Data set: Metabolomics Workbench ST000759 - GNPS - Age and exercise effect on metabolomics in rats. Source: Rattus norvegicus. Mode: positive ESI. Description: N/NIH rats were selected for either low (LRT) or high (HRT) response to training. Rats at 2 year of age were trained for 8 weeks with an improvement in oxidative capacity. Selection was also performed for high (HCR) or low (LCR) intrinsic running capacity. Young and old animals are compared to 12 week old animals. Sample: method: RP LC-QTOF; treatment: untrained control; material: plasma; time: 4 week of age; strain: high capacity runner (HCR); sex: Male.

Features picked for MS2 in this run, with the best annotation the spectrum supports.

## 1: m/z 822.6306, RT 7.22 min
above 25% of base peak | 822.631 [C48H89NO7P+ (precursor)]
5-25% | 184.073 [C5H15NO4P+],764.605 [C46H85O6P+•]
below 5% | 185.076,580.534,639.531 [C35H76O7P+],721.555 [C43H78O6P+],763.523,763.605 [C46H84O6P+]
Level 3: PC O-40:5 | C48H88NO7P | [M+H]+. Sum composition; the individual chains are not resolved.

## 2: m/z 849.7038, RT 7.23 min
above 25% of base peak | 762.597 [C42H85NO8P+]
5-25% | 184.073 [C5H15NO4P+]
Ion formula C47H98N2O8P+; adduct and structure open.

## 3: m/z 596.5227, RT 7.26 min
above 25% of base peak | 299.258 [C18H35O3+],337.274 [C21H37O3+],519.473,561.487 [C36H65O4+],579.496 [C36H67O5+],596.522 [C36H70NO5+ (precursor)]
5-25% | 263.237 [C18H31O+],277.180 [C17H25O3+],339.283,463.421,547.475 [C35H63O4+]
below 5% | 245.228 [C18H29+],249.185 [C16H25O2+],547.452
Level 3: DG 15:0_18:2 | C36H66O5 | [M+NH4]+. Chain lengths come from the fragments; sn-positions and double-bond positions are open.

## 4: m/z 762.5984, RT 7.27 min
above 25% of base peak | 184.073 [C5H15NO4P+],762.596 [C42H85NO8P+ (precursor)]
below 5% | 86.098,125.000 [C2H6O4P+],184.961,492.344 [C25H51NO6P+],510.354 [C25H53NO7P+],760.167
Level 3: PC 34:0 | C42H84NO8P | [M+H]+. Only the total of carbons and double bonds is known. Possibly an in-source product of 2.

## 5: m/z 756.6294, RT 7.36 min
above 25% of base peak | 615.560 [C37H75O6+],738.623 [C44H84NO7+]
5-25% | 184.073,264.268 [C18H34N+],576.571 [C38H74NO2+],613.551,614.556
below 5% | 558.555
Likely formula C44H85NO8 ([M+H]+, ion C44H86NO8+). Class: Sphingolipids.

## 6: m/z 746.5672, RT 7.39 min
above 25% of base peak | 605.548 [C39H73O4+]
5-25% | 184.073 [C5H15NO4P+]
Ion formula C41H81NO8P+; adduct and structure open. Class: Glycerophospholipids.

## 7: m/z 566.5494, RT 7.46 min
above 25% of base peak | 264.269 [C18H34N+],548.538 [C36H70NO2+],566.550 [C36H72NO3+ (precursor)]
5-25% | 282.280 [C18H36NO+],530.528 [C36H68NO+]
below 5% | 252.269 [C17H34N+]
[M+H]+ of Cer 18:1;O2/18:0, C36H71NO3 (rule-based lipid annotation). Double-bond positions are not determined.

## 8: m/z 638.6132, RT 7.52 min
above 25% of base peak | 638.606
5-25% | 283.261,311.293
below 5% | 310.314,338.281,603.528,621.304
No annotation.

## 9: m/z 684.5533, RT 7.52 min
above 25% of base peak | 339.289 [C21H39O3+],649.518 [C43H69O4+],684.556 [C43H74NO5+ (precursor)]
5-25% | 293.225 [C22H29+],311.237 [C22H31O+],385.273 [C25H37O3+],667.528 [C43H71O5+]
Head-group and chain ions give diacylglycerol: DG 18:1_22:6, C43H70O5, [M+NH4]+. Double-bond positions are not determined.

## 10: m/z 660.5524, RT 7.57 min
above 25% of base peak | 339.289 [C21H39O3+],643.529 [C41H71O5+],660.554 [C41H74NO5+ (precursor)]
5-25% | 269.227 [C20H29+],287.237 [C20H31O+],337.274 [C21H37O3+],361.274 [C23H37O3+],625.518 [C41H69O4+]
below 5% | 203.179 [C15H23+]
DG 18:1_20:4, C41H70O5, [M+NH4]+; diacylglycerol by its class-specific fragments. Chain lengths come from the fragments; sn-positions and double-bond positions are open.

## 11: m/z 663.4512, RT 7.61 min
above 25% of base peak | 495.266 [C30H40O4P+],551.328 [C34H48O4P+],607.390 [C38H56O4P+],663.451 [C42H64O4P+ (precursor)]
5-25% | 439.204 [C26H32O4P+]
below 5% | 383.141 [C22H24O4P+]
[M+H]+, C42H63O4P, CC(C)(C)c1ccc(OP(=O)(Oc2ccc(C(C)(C)C)cc2C(C)(C)C)Oc2ccc(C(C)(C)C)cc2C(C)(C)C)c(C(C)(C)C)c1, Tris(2,4-di-tert-butylphenyl)phosphate [level 2]

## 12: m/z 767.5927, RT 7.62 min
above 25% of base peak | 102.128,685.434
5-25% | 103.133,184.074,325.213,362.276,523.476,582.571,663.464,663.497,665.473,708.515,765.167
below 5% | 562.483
Unknown.

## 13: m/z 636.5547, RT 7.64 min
above 25% of base peak | 337.273 [C21H37O3+],339.288 [C21H39O3+],601.517 [C39H69O4+],619.527 [C39H71O5+],636.554 [C39H74NO5+ (precursor)]
Level 3: DG 18:1_18:2 | C39H70O5 | [M+NH4]+. Chain lengths come from the fragments; sn-positions and double-bond positions are open.

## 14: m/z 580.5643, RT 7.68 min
above 25% of base peak | 264.267 [C18H34N+],562.552,580.561 [C37H74NO3+ (precursor)]
5-25% | 252.265,282.279 [C18H36NO+],292.298 [C20H38N+],544.548 [C37H70NO+]
Cer 18:1;O2/19:0, C37H73NO3, [M+H]+; ceramide by its class-specific fragments.

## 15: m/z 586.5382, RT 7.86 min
above 25% of base peak | 313.274 [C19H37O3+],551.503 [C35H67O4+],586.539 [C35H72NO5+ (precursor)]
5-25% | 569.513 [C35H69O5+]
[M+NH4]+ of DG 16:0_16:0, C35H68O5 (rule-based lipid annotation).

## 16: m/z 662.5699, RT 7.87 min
above 25% of base peak | 339.290 [C21H39O3+],627.536 [C41H71O4+],645.545 [C41H73O5+],662.571 [C41H76NO5+ (precursor)]
5-25% | 289.253 [C20H33O+],313.273 [C19H37O3+],337.273 [C21H37O3+],363.292 [C26H37N+•],365.304 [C23H41O3+],389.305 [C25H41O3+]
below 5% | 271.246,341.302
DG 38:4, C41H72O5, [M+NH4]+; diacylglycerol by its class-specific fragments.

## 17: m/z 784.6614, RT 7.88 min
above 25% of base peak | 604.602 [C40H78NO2+],643.593,766.654 [C46H88NO7+]
5-25% | 184.074 [C9H12O4+•],264.269 [C18H34N+],586.590 [C40H76NO+],622.613 [C40H80NO3+],641.587 [C43H77O3+],642.590,725.505
below 5% | 601.516
Likely formula C46H89NO8 ([M+H]+, ion C46H90NO8+). Class: Sphingolipids.

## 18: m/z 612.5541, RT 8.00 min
above 25% of base peak | 577.518 [C37H69O4+]
5-25% | 313.274 [C19H37O3+],339.290 [C21H39O3+],612.555 [C37H74NO5+ (precursor)]
Fragments are those of a diacylglycerol. Mass fits DG 16:0_18:1, C37H70O5, as [M+NH4]+.

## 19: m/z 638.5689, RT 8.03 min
above 25% of base peak | 339.289 [C21H39O3+],603.533 [C39H71O4+],638.570 [C39H76NO5+ (precursor)]
5-25% | 621.544 [C39H73O5+]
below 5% | 341.304 [C21H41O3+]
DG 18:1_18:1, C39H72O5, [M+NH4]+; diacylglycerol by its class-specific fragments.

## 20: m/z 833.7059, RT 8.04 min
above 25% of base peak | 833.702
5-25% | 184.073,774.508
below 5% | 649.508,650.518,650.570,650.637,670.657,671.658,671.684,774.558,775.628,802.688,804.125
No confident match or formula.

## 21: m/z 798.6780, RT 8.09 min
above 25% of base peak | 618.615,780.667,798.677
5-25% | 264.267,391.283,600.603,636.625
No annotation.

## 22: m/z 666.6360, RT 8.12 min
above 25% of base peak | 666.635 [C42H84NO4+ (precursor)]
5-25% | 311.294 [C20H39O2+],648.627 [C42H82NO3+]
below 5% | 264.266,282.278 [C18H36NO+],300.289 [C18H38NO2+],337.272 [C21H37O3+],338.278,339.284,367.314,369.333,630.612,631.549,649.567
Likely formula C42H83NO4 ([M+H]+, ion C42H84NO4+). Class: Sphingolipids.
